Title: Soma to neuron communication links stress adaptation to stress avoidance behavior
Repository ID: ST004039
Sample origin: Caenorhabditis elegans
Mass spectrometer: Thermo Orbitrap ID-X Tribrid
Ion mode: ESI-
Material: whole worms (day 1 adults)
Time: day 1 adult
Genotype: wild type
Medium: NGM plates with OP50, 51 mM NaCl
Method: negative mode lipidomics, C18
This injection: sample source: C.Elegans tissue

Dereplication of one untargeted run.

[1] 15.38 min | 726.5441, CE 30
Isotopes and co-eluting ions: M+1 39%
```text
* (267.2326 27) C17H31O2-
* (279.2328 100) C18H31O2-
* (280.2358 8)
* (281.2485 99) C18H33O2-
* (282.2528 7)
* (293.2485 27) C19H33O2-
* (446.3069 5)
* (462.2982 8) C23H45NO6P-
* (464.3125 8)
* (726.5466 20) C41H77NO7P- precursor
```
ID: C41H77NO7P-; most likely C41H78NO7P as [M-H]-. No structure assigned. Class: Glycerophospholipids. Estimated probability 0.94.

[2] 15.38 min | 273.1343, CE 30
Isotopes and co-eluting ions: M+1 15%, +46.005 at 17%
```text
* (57.0347 22) C3H5O-
* (59.0139 79) C2H3O2-
* (60.9356 16)
* (87.0087 40) C3H3O3-
* (87.0458 14) C4H7O2-
* (113.0601 16) C6H9O2-
* (127.0406 15) C6H7O3-
* (140.0841 16)
* (213.0780 58)
* (273.1351 100) C13H21O6- precursor
```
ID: Ion formula C13H21O6-; adduct and structure open. Estimated probability 1.00.

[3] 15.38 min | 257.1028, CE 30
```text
* (57.0351 36) C3H5O-
* (87.0088 63) C3H3O3-
* (153.0929 80) C9H13O2-
* (155.0708 46) C8H11O3-
* (257.1039 100) C12H17O6- precursor
```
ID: Ion formula C12H17O6-; adduct and structure open. Estimated probability 0.98.

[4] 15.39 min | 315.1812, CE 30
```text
* (59.0137 100) C2H3O2-
* (87.0087 32) C3H3O3-
* (143.0697 16)
* (315.1833 27) C16H27O6- precursor
```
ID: Ion formula C16H27O6-; adduct and structure open. Estimated probability 0.99.

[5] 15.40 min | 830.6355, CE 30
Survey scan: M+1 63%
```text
* (89.0243 51) C3H5O3-
* (101.0243 50) C4H5O3-
* (113.0251 29) C5H5O3-
* (119.0352 50) C4H7O4-
* (267.2324 63) C17H31O2-
* (279.2337 29) C18H31O2-
* (590.5534 100) C38H72NO3-
* (608.5631 48) C38H74NO4-
* (757.6217 26) C44H85O9-
* (770.6157 97) C44H84NO9-
```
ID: C46H88NO11-; most likely C44H85NO9 as [M+CH3COO]-. No structure assigned. Class: Fatty Acyls. Estimated probability 0.97.

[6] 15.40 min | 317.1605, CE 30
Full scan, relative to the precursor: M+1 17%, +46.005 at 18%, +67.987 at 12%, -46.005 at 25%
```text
* (57.0346 23) C3H5O-
* (59.0138 100) C2H3O2-
* (87.0089 36) C3H3O3-
* (99.0453 60) C5H7O2-
* (113.0609 30) C6H9O2-
* (143.0711 24) C7H11O3-
* (143.0887 17)
* (283.8181 19)
* (317.1612 46) C15H25O7- precursor
```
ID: Ion formula C15H25O7-; adduct and structure open. Estimated probability 0.92.

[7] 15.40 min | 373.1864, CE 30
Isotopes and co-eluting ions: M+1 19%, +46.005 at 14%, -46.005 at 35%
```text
* (59.0139 100) C2H3O2-
* (87.0092 22) C3H3O3-
* (107.8881 14)
* (113.0604 20) C6H9O2-
* (252.1424 14)
```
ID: Ion formula C18H29O8-; adduct and structure open. Estimated probability 0.92.

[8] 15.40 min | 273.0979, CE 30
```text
* (57.0346 22) C3H5O-
* (59.0138 96) C2H3O2-
* (73.0294 23) C3H5O2-
* (87.0088 58) C3H3O3-
* (107.9956 25)
* (213.0759 100) C10H13O5-
* (273.0988 78) C12H17O7- precursor
```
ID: Ion formula C12H17O7-; adduct and structure open. Estimated probability 0.99.

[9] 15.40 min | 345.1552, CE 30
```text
* (52.0562 13)
* (57.0346 17) C3H5O-
* (59.0139 100) C2H3O2-
* (77.9382 13)
* (87.0091 19) C3H3O3-
* (113.0611 18) C6H9O2-
* (116.1508 13)
* (331.3596 15)
* (345.1547 32) C16H25O8- precursor
```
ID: Ion formula C16H25O8-; adduct and structure open. Estimated probability 0.97.

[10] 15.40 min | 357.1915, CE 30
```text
* (57.0348 35) C3H5O-
* (59.0139 100) C2H3O2-
* (87.0086 60) C3H3O3-
* (143.0719 40) C7H11O3-
* (145.0382 33)
* (171.0686 31)
* (297.2424 33)
* (357.1919 44) C18H29O7- precursor
```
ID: Ion formula C18H29O7-; adduct and structure open. Estimated probability 0.99.

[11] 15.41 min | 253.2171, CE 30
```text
* (152.8397 10)
* (209.1544 78) C13H21O2-
* (242.2124 9)
* (243.0509 10)
* (253.2166 100) C16H29O2- precursor
```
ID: Ion formula C16H29O2-; adduct and structure open. Possibly formed in the source. Estimated probability 1.00.

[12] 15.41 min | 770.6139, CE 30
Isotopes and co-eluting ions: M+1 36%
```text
* (168.0431 42) C8H8O4-•
* (267.2349 5)
* (269.2483 13) C17H33O2-
* (281.2486 100) C18H33O2-
* (282.2529 5)
* (283.2641 54) C18H35O2-
* (295.2642 33) C19H35O2-
* (296.2690 3)
* (297.2809 4) C19H37O2-
* (508.3438 5)
```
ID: Lipid HexCer 38:1;O3 (C44H85NO9, [M-H]-); chains and positions are not fixed. Another ion of the same compound would help confirm this. Estimated probability 0.91.
